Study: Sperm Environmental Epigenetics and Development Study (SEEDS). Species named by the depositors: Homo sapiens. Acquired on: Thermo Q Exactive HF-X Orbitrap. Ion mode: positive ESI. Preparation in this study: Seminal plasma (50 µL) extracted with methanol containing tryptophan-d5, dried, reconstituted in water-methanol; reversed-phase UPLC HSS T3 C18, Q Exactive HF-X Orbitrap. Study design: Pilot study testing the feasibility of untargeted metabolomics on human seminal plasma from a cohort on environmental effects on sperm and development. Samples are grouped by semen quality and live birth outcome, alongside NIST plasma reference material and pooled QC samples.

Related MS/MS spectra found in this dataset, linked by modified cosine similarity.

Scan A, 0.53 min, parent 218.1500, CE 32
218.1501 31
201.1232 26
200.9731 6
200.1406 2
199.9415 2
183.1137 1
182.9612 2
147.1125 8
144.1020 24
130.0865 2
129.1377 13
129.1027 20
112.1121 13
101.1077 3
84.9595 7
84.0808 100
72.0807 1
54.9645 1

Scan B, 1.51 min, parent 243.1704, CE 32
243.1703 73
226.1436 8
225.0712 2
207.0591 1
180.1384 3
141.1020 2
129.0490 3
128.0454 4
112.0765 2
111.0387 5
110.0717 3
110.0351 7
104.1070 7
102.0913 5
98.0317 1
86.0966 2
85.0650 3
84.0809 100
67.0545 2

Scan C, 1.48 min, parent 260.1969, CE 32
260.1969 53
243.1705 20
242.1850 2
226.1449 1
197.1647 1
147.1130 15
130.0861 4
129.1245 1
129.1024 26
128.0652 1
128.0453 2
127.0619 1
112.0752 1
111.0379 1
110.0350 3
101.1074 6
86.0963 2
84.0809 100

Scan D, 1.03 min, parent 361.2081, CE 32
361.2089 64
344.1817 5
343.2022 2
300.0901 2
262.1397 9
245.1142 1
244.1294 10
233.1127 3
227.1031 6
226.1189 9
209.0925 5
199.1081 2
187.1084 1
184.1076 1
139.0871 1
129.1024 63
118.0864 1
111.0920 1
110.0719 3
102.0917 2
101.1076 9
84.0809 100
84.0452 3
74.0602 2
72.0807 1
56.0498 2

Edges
C - A: 42.0469 (+C3H6)
C - B: 17.0265 (+H3N)
D - C: 101.0112 (+C3H3NO3)

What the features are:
C: Level 2: H-Lys-Leu-OH | C12H25N3O3 | [M+H]+ | CC(C)CC(NC(=O)C(N)CCCCN)C(=O)O Ambiguous: Lysyl-Isoleucine (CCC(C)C(NC(=O)C(N)CCCCN)C(=O)O) fits too.
A: Fragment formulas: 201.1232 C9H17N2O3+, 84.0808 C5H10N+. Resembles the [M+H]+ spectrum of Lysyl-serine (NCCCCC(N)C(=O)NC(CO)C(=O)O, m/z 234.1448); the precursor differs by -O. So [M+H]+ of C9H19N3O3. Probably one oxygen fewer (a deoxy form); the site is not known. The link is tentative.
B: Assigned ions: 226.1436 C12H20NO3+, 104.1070 C5H14NO+, 84.0809 C5H10N+. Composition C12H23N2O3+; not identified further. (p = 0.99)
D: Fragment formulas: 262.1397 C10H20N3O5+, 244.1294 C10H18N3O4+, 226.1189 C10H16N3O3+, 129.1024 C6H13N2O+, 101.1076 C5H13N2+, 84.0809 C5H10N+. Ion C15H29N4O6+, likely [M+H]+ of C15H28N4O6; structure open. (p = 0.95)
